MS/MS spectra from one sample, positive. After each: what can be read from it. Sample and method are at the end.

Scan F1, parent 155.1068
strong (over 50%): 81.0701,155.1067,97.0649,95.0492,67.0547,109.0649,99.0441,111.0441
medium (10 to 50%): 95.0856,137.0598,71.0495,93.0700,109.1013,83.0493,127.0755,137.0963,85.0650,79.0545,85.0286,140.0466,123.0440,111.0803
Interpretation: The ion is C9H15O2+. (p = 1.00). Eluted at 1.1 min.
Peak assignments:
  67.0547 C5H7+ (C4H8O2 lost)
  71.0495 C4H7O+ (C5H8O lost)
  79.0545 C6H7+ (C3H8O2 lost)
  81.0701 C6H9+ (C3H6O2 lost)
  83.0493 C5H7O+ (C4H8O lost)
  85.0286 C4H5O2+ (C5H10 lost)
  85.0650 C5H9O+ (C4H6O lost)
  93.0700 C7H9+ (C2H6O2 lost)
  95.0492 C6H7O+ (C3H8O lost)
  95.0856 C7H11+ (C2H4O2 lost)
  97.0649 C6H9O+ (C3H6O lost)
  99.0441 C5H7O2+ (C4H8 lost)
  109.0649 C7H9O+ (C2H6O lost)
  109.1013 C8H13+ (CH2O2 lost)
  111.0441 C6H7O2+ (C3H8 lost)
  111.0803 C7H11O+ (C2H4O lost)
  127.0755 C7H11O2+ (C2H4 lost)
  137.0963 C9H13O+ (H2O lost)
  155.1067 C9H15O2+ precursor

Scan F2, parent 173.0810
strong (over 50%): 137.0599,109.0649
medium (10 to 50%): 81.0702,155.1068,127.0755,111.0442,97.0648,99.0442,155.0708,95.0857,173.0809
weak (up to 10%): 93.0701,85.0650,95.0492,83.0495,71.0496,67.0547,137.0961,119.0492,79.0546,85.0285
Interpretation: The ion is C8H13O4+. (p = 1.00). Eluted at 1.1 min.
Peak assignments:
  67.0547 C5H7+
  71.0496 C4H7O+
  79.0546 C6H7+ (C2H6O4 lost)
  81.0702 C6H9+ (C2H4O4 lost)
  83.0495 C5H7O+ (C3H6O3 lost)
  85.0285 C4H5O2+ (C4H8O2 lost)
  85.0650 C5H9O+ (C3H4O3 lost)
  93.0701 C7H9+ (CH4O4 lost)
  95.0492 C6H7O+ (C2H6O3 lost)
  95.0857 C7H11+ (CH2O4 lost)
  97.0648 C6H9O+ (C2H4O3 lost)
  99.0442 C5H7O2+ (C3H6O2 lost)
  109.0649 C7H9O+ (CH2O2 + H2O lost)
  111.0442 C6H7O2+ (C2H6O2 lost)
  119.0492 C8H7O+ (3 H2O lost)
  127.0755 C7H11O2+ (CH2O2 lost)
  137.0599 C8H9O2+ (2 H2O lost)
  155.0708 C8H11O3+ (H2O lost)
  173.0809 C8H13O4+ precursor

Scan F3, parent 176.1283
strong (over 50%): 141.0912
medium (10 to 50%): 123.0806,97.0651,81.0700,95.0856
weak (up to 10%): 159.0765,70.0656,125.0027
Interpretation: Ion C8H18NO3+, likely [M+NH4]+ of C8H14O3; structure open. (p = 0.92). Eluted at 1.1 min.
Peak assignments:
  81.0700 C6H9+ (C2H9NO3 lost)
  95.0856 C7H11+ (CH7NO3 lost)
  97.0651 C6H9O+ (C2H9NO2 lost)
  141.0912 C8H13O2+ (H2O + NH3 lost)

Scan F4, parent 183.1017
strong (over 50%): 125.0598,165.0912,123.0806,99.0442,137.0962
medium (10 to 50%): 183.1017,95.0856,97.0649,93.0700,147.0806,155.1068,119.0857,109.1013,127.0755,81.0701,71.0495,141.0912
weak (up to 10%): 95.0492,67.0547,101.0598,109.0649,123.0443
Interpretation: The ion is C10H15O3+. (p = 1.00). Eluted at 1.2 min.
Peak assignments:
  67.0547 C5H7+
  71.0495 C4H7O+
  81.0701 C6H9+
  93.0700 C7H9+ (C3H6O3 lost)
  95.0492 C6H7O+ (C4H8O2 lost)
  95.0856 C7H11+ (C3H4O3 lost)
  97.0649 C6H9O+ (C4H6O2 lost)
  99.0442 C5H7O2+ (C5H8O lost)
  101.0598 C5H9O2+ (C5H6O lost)
  109.0649 C7H9O+ (C3H6O2 lost)
  109.1013 C8H13+ (C2H2O3 lost)
  119.0857 C9H11+ (CH2O2 + H2O lost)
  123.0443 C7H7O2+ (C3H8O lost)
  125.0598 C7H9O2+ (C3H6O lost)
  127.0755 C7H11O2+ (C3H4O lost)
  137.0962 C9H13O+ (CH2O2 lost)
  141.0912 C8H13O2+ (C2H2O lost)
  147.0806 C10H11O+ (2 H2O lost)
  155.1068 C9H15O2+ (CO lost)
  165.0912 C10H13O2+ (H2O lost)
  183.1017 C10H15O3+ precursor

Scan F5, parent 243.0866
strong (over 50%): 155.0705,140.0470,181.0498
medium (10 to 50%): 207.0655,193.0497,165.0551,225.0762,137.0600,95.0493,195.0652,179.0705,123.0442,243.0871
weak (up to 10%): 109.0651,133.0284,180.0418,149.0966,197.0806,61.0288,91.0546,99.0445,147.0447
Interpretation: Ion C11H15O6+, likely [M+H]+ of C11H14O6; structure open. Likely class: Organooxygen compounds. (p = 0.99). Eluted at 1.2 min.
Candidates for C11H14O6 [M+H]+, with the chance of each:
  2,3-dihydroxy-1-(4-hydroxy-3,5-dimethoxyphenyl)propan-1-one, COc1cc(C(=O)C(O)CO)cc(OC)c1O (0.48)
  methyl 2-hydroxy-2-(4-hydroxy-3,5-dimethoxyphenyl)acetate, COC(=O)C(O)c1cc(OC)c(O)c(OC)c1 (0.04)
  none of these (0.48)
Peak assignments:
  61.0288 C2H5O2+
  91.0546 C7H7+
  95.0493 C6H7O+
  99.0445 C5H7O2+
  109.0651 C7H9O+
  123.0442 C7H7O2+
  133.0284 C8H5O2+
  137.0600 C8H9O2+
  140.0470 C7H8O3+•
  147.0447 C9H7O2+ (C2H8O4 lost)
  155.0705 C8H11O3+ (C3H4O3 lost)
  165.0551 C9H9O3+ (C2H6O3 lost)
  179.0705 C10H11O3+ (CH2O2 + H2O lost)
  181.0498 C9H9O4+ (C2H6O2 lost)
  193.0497 C10H9O4+ (CH6O2 lost)
  195.0652 C10H11O4+ (CH4O2 lost)
  197.0806 C10H13O4+ (CH2O2 lost)
  207.0655 C11H11O4+ (2 H2O lost)
  225.0762 C11H13O5+ (H2O lost)
  243.0871 C11H15O6+ precursor

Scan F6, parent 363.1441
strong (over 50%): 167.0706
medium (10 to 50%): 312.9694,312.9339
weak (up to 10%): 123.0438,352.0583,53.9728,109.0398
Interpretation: Ion C19H23O7+, likely [M+H]+ of C19H22O7; structure open. (p = 0.97). Eluted at 1.3 min.
Peak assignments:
  123.0438 C7H7O2+
  167.0706 C9H11O3+

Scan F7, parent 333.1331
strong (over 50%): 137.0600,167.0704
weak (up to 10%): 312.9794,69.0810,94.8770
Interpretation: The ion is C18H21O6+. (p = 0.91). Eluted at 1.3 min.
Peak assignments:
  137.0600 C8H9O2+
  167.0704 C9H11O3+

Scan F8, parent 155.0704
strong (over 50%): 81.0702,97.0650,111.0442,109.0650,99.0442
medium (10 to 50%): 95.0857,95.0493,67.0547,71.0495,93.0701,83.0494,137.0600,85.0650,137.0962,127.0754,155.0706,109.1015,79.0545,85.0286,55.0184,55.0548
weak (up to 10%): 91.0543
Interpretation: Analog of 2-(hydroxymethyl)benzoic acid (O=C(O)c1ccccc1CO); mass difference +2.0157, +H2. That gives C8H10O3 ([M+H]+). Probably two more hydrogens (a reduced form); the site is not known. The formula is firmer than the structure. Eluted at 1.3 min.
Peak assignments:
  55.0184 C3H3O+
  55.0548 C4H7+
  67.0547 C5H7+ (C3H4O3 lost)
  71.0495 C4H7O+ (C4H4O2 lost)
  79.0545 C6H7+ (C2H4O3 lost)
  81.0702 C6H9+ (C2H2O3 lost)
  83.0494 C5H7O+ (C3H4O2 lost)
  85.0286 C4H5O2+ (C4H6O lost)
  85.0650 C5H9O+ (C3H2O2 lost)
  91.0543 C7H7+ (CH2O2 + H2O lost)
  93.0701 C7H9+ (CH2O3 lost)
  95.0493 C6H7O+ (C2H4O2 lost)
  97.0650 C6H9O+ (C2H2O2 lost)
  99.0442 C5H7O2+ (C3H4O lost)
  109.0650 C7H9O+ (CH2O2 lost)
  111.0442 C6H7O2+ (C2H4O lost)
  127.0754 C7H11O2+ (CO lost)
  137.0600 C8H9O2+ (H2O lost)
  155.0706 C8H11O3+ precursor

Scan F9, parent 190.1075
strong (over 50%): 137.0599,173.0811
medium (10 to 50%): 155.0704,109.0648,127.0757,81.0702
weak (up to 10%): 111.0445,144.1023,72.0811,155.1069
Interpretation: The ion is C8H16NO4+. (p = 1.00). Eluted at 1.3 min.
Peak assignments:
  81.0702 C6H9+
  109.0648 C7H9O+ (CH7NO3 lost)
  111.0445 C6H7O2+ (C2H9NO2 lost)
  127.0757 C7H11O2+ (CH5NO2 lost)
  137.0599 C8H9O2+ (2 H2O + NH3 lost)
  155.0704 C8H11O3+ (H2O + NH3 lost)
  173.0811 C8H13O4+ (NH3 lost)

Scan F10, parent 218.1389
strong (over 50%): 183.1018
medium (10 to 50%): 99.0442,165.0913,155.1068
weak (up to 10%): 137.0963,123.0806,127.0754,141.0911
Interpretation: The ion is C10H20NO4+. (p = 1.00). Eluted at 1.5 min.
Peak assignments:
  99.0442 C5H7O2+
  127.0754 C7H11O2+ (C3H9NO2 lost)
  137.0963 C9H13O+ (CH7NO3 lost)
  141.0911 C8H13O2+ (C2H7NO2 lost)
  155.1068 C9H15O2+ (CH5NO2 lost)
  165.0913 C10H13O2+ (2 H2O + NH3 lost)
  183.1018 C10H15O3+ (H2O + NH3 lost)

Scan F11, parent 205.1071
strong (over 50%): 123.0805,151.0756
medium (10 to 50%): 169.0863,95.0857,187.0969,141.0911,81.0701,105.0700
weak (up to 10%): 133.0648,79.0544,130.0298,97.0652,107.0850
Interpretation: Ion C9H17O5+, likely [M+H]+ of C9H16O5; structure open. (p = 0.96). Eluted at 1.5 min.
Peak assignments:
  79.0544 C6H7+
  81.0701 C6H9+
  95.0857 C7H11+
  97.0652 C6H9O+
  105.0700 C8H9+
  107.0850 C8H11+ (CH6O5 lost)
  133.0648 C9H9O+ (H8O4 lost)
  141.0911 C8H13O2+ (CH2O2 + H2O lost)
  151.0756 C9H11O2+ (3 H2O lost)
  169.0863 C9H13O3+ (2 H2O lost)
  187.0969 C9H15O4+ (H2O lost)

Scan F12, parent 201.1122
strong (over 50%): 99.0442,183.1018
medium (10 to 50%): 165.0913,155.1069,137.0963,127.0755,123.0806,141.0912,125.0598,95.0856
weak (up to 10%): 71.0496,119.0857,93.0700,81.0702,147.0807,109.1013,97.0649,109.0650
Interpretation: Ion C10H17O4+, likely [M+H]+ of C10H16O4; structure open. (p = 0.92). Eluted at 1.5 min.
Candidates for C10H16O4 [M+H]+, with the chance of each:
  6,9-dioxo-decanoic acid, CC(=O)CCC(=O)CCCCC(=O)O (0.31)
  none of these (0.69)
Peak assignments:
  71.0496 C4H7O+
  81.0702 C6H9+
  93.0700 C7H9+
  95.0856 C7H11+
  97.0649 C6H9O+
  99.0442 C5H7O2+
  109.0650 C7H9O+ (C3H8O3 lost)
  109.1013 C8H13+ (C2H4O4 lost)
  119.0857 C9H11+ (CH6O4 lost)
  125.0598 C7H9O2+ (C3H8O2 lost)
  127.0755 C7H11O2+ (C3H6O2 lost)
  137.0963 C9H13O+ (CH2O2 + H2O lost)
  141.0912 C8H13O2+ (C2H4O2 lost)
  147.0807 C10H11O+ (3 H2O lost)
  155.1069 C9H15O2+ (CH2O2 lost)
  165.0913 C10H13O2+ (2 H2O lost)
  183.1018 C10H15O3+ (H2O lost)

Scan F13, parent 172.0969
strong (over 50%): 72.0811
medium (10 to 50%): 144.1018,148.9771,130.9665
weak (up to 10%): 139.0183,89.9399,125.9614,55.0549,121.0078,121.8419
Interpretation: The ion is C8H14NO3+. (p = 1.00). Eluted at 1.5 min.
Peak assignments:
  55.0549 C4H7+
  72.0811 C4H10N+
  144.1018 C7H14NO2+ (CO lost)

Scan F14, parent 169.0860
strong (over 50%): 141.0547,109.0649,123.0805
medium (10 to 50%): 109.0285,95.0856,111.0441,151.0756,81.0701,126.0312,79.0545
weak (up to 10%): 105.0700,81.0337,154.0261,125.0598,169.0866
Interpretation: The ion is C9H13O3+. (p = 1.00). Eluted at 1.5 min.
Peak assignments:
  79.0545 C6H7+ (C3H6O3 lost)
  81.0337 C5H5O+ (C4H8O2 lost)
  81.0701 C6H9+ (C3H4O3 lost)
  95.0856 C7H11+ (C2H2O3 lost)
  105.0700 C8H9+ (CH2O2 + H2O lost)
  109.0285 C6H5O2+ (C3H8O lost)
  109.0649 C7H9O+ (C2H4O2 lost)
  111.0441 C6H7O2+ (C3H6O lost)
  125.0598 C7H9O2+ (C2H4O lost)
  126.0312 C6H6O3+•
  141.0547 C7H9O3+ (C2H4 lost)
  151.0756 C9H11O2+ (H2O lost)
  169.0866 C9H13O3+ precursor

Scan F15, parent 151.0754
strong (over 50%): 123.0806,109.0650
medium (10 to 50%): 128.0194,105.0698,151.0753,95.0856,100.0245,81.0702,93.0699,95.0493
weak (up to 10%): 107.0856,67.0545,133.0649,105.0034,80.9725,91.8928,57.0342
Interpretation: The ion is C9H11O2+. (p = 1.00). Eluted at 1.6 min.
Candidates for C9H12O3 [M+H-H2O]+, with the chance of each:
  4-(cyclopenten-1-yl)-4-oxobutanoic acid, O=C(O)CCC(=O)C1=CCCC1 (0.12)
  3-(4-oxocyclohex-2-en-1-yl)propanoic acid, O=C(O)CCC1C=CC(=O)CC1 (0.08)
  none of these (0.80)
Peak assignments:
  57.0342 C3H5O+ (C6H6O lost)
  67.0545 C5H7+ (C4H4O2 lost)
  81.0702 C6H9+ (C3H2O2 lost)
  93.0699 C7H9+ (C2H2O2 lost)
  95.0493 C6H7O+ (C3H4O lost)
  95.0856 C7H11+ (C2O2 lost)
  105.0698 C8H9+ (CH2O2 lost)
  107.0856 C8H11+ (CO2 lost)
  109.0650 C7H9O+ (C2H2O lost)
  133.0649 C9H9O+ (H2O lost)
  151.0753 C9H11O2+ precursor

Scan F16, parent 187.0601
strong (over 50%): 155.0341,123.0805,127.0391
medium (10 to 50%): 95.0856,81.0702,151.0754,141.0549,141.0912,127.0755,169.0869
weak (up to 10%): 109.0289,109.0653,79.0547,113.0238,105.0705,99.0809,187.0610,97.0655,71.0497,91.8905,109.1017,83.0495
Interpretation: Ion C8H11O5+, likely [M+H]+ of C8H10O5; structure open. (p = 0.83). Eluted at 1.6 min.
Candidates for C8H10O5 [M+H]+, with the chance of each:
  methyl 2-(3-methoxy-5-oxo-2H-furan-2-yl)acetate, COC(=O)CC1OC(=O)C=C1OC (0.18)
  none of these (0.82)
Peak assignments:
  71.0497 C4H7O+
  79.0547 C6H7+
  81.0702 C6H9+
  83.0495 C5H7O+
  97.0655 C6H9O+ (C2H2O4 lost)
  99.0809 C6H11O+ (C2O4 lost)
  109.0289 C6H5O2+ (C2H6O3 lost)
  109.0653 C7H9O+ (CH2O4 lost)
  113.0238 C5H5O3+ (C3H6O2 lost)
  127.0391 C6H7O3+ (C2H4O2 lost)
  141.0549 C7H9O3+ (CH2O2 lost)
  155.0341 C7H7O4+ (CH4O lost)
  187.0610 C8H11O5+ precursor

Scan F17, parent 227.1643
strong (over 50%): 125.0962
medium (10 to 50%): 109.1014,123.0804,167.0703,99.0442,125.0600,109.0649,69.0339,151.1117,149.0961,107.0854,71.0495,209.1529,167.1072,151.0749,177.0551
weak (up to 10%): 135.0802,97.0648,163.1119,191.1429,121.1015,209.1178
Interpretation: The ion is C13H23O3+. (p = 1.00). Eluted at 1.6 min.
Peak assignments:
  69.0339 C4H5O+
  71.0495 C4H7O+
  97.0648 C6H9O+
  99.0442 C5H7O2+
  107.0854 C8H11+
  109.0649 C7H9O+
  109.1014 C8H13+
  121.1015 C9H13+
  125.0600 C7H9O2+
  125.0962 C8H13O+
  149.0961 C10H13O+ (C3H10O2 lost)
  151.1117 C10H15O+ (C3H8O2 lost)
  163.1119 C11H15O+ (C2H8O2 lost)
  167.1072 C10H15O2+ (C3H8O lost)
  191.1429 C13H19O+ (2 H2O lost)
  209.1529 C13H21O2+ (H2O lost)

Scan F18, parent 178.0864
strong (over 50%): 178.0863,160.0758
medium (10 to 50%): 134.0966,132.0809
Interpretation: Ion C10H12NO2+, likely [M+H]+ of C10H11NO2; structure open. (p = 0.89). Eluted at 1.6 min.
Candidates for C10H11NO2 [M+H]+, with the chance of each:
  CN1CC23CC1C=CC2=CC(=O)O3 (0.06)
  3-(methylaminomethyl)-3H-2-benzofuran-1-one, CNCC1OC(=O)c2ccccc21 (0.06)
  none of these (0.88)
Peak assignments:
  132.0809 C9H10N+ (CH2O2 lost)
  134.0966 C9H12N+ (CO2 lost)
  160.0758 C10H10NO+ (H2O lost)
  178.0863 C10H12NO2+ precursor

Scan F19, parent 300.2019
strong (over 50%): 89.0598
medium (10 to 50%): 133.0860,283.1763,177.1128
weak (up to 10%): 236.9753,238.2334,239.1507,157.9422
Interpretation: C12H26O7, seen as [M+NH4]+; assigned to Hexaethylene glycol, OCCOCCOCCOCCOCCOCCO. Likely class: Organooxygen compounds. (p = 0.94). Eluted at 1.6 min.
Candidates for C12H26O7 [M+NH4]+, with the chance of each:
  Hexaethylene glycol, OCCOCCOCCOCCOCCOCCO (0.94)
  none of these (0.06)
Peak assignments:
  89.0598 C4H9O2+ (piece *CCOCCO)
  133.0860 C6H13O3+ (piece *CCOCCOCCO)
  283.1763 C12H27O7+ (NH3 lost)

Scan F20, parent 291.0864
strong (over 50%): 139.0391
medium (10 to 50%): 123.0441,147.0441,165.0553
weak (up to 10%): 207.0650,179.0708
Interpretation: C15H14O6, seen as [M+H]+. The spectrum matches epicatechin, OC1Cc2c(O)cc(O)cc2OC1c1ccc(O)c(O)c1 (MSI level 2). Ambiguous: 3`,4,4`,5,7-Pentahydroxyflavan (Oc1cc(O)c2c(c1)OC(c1ccc(O)c(O)c1)CC2O) fits too. Class: Flavonoids. Eluted at 1.7 min.
Peak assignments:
  123.0441 C7H7O2+
  139.0391 C7H7O3+
  147.0441 C9H7O2+
  165.0553 C9H9O3+
  179.0708 C10H11O3+
  207.0650 C11H11O4+ (C4H4O2 lost)

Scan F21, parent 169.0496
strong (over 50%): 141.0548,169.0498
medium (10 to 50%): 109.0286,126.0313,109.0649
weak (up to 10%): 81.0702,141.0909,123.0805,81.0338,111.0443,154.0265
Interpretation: The ion is C8H9O4+. (p = 1.00). Eluted at 1.8 min.
Peak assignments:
  81.0338 C5H5O+ (C3H4O3 lost)
  81.0702 C6H9+ (C2O4 lost)
  109.0286 C6H5O2+ (C2H4O2 lost)
  111.0443 C6H7O2+ (C2H2O2 lost)
  126.0313 C6H6O3+•
  141.0548 C7H9O3+ (CO lost)
  169.0498 C8H9O4+ precursor

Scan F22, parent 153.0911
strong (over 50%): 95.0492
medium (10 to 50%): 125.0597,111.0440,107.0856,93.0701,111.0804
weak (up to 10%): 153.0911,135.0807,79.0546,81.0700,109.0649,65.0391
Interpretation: The ion is C9H13O2+. (p = 1.00). Eluted at 1.8 min.
Peak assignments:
  65.0391 C5H5+ (C4H8O2 lost)
  79.0546 C6H7+ (C3H6O2 lost)
  81.0700 C6H9+ (C3H4O2 lost)
  93.0701 C7H9+ (C2H4O2 lost)
  95.0492 C6H7O+ (C3H6O lost)
  107.0856 C8H11+ (CH2O2 lost)
  109.0649 C7H9O+ (C2H4O lost)
  111.0440 C6H7O2+ (C3H6 lost)
  111.0804 C7H11O+ (C2H2O lost)
  125.0597 C7H9O2+ (C2H4 lost)
  135.0807 C9H11O+ (H2O lost)
  153.0911 C9H13O2+ precursor

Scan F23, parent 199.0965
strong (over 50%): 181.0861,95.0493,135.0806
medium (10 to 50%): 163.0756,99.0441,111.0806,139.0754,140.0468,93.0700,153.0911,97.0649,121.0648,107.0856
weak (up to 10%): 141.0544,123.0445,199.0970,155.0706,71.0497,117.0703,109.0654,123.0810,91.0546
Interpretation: The ion is C10H15O4+. (p = 1.00). Eluted at 1.8 min.
Peak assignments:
  71.0497 C4H7O+
  91.0546 C7H7+
  93.0700 C7H9+
  95.0493 C6H7O+
  97.0649 C6H9O+
  99.0441 C5H7O2+
  107.0856 C8H11+ (C2H4O4 lost)
  109.0654 C7H9O+ (C3H6O3 lost)
  111.0806 C7H11O+ (C3H4O3 lost)
  117.0703 C9H9+ (CH6O4 lost)
  121.0648 C8H9O+ (C2H6O3 lost)
  123.0445 C7H7O2+ (C3H8O2 lost)
  135.0806 C9H11O+ (CH2O2 + H2O lost)
  139.0754 C8H11O2+ (C2H4O2 lost)
  140.0468 C7H8O3+•
  141.0544 C7H9O3+ (C3H6O lost)
  153.0911 C9H13O2+ (CH2O2 lost)
  155.0706 C8H11O3+ (C2H4O lost)
  163.0756 C10H11O2+ (2 H2O lost)
  181.0861 C10H13O3+ (H2O lost)
  199.0970 C10H15O4+ precursor

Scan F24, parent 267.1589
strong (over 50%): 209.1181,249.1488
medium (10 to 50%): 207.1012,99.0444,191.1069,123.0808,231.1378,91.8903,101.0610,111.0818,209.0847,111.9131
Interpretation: The ion is C15H23O4+. (p = 0.97). Eluted at 1.8 min.
Peak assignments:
  99.0444 C5H7O2+
  191.1069 C12H15O2+ (C3H8O2 lost)
  207.1012 C12H15O3+ (C3H8O lost)
  209.1181 C12H17O3+ (C3H6O lost)
  231.1378 C15H19O2+ (2 H2O lost)
  249.1488 C15H21O3+ (H2O lost)

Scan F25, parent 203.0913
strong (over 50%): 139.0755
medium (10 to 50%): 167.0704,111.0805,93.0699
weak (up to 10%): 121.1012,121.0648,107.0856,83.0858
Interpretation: Ion C9H15O5+, likely [M+H]+ of C9H14O5; structure open. (p = 0.90). Eluted at 1.8 min.
Peak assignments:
  83.0858 C6H11+
  93.0699 C7H9+
  107.0856 C8H11+ (CH4O5 lost)
  111.0805 C7H11O+ (C2H4O4 lost)
  121.0648 C8H9O+ (CH6O4 lost)
  139.0755 C8H11O2+ (CH2O2 + H2O lost)
  167.0704 C9H11O3+ (2 H2O lost)

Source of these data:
Species: Homo sapiens
Acquired on: Q Exactive
Study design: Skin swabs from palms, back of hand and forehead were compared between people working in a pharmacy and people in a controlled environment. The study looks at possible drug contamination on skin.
Sample: material: skin swab
Study: Pharm vs Control Skin study
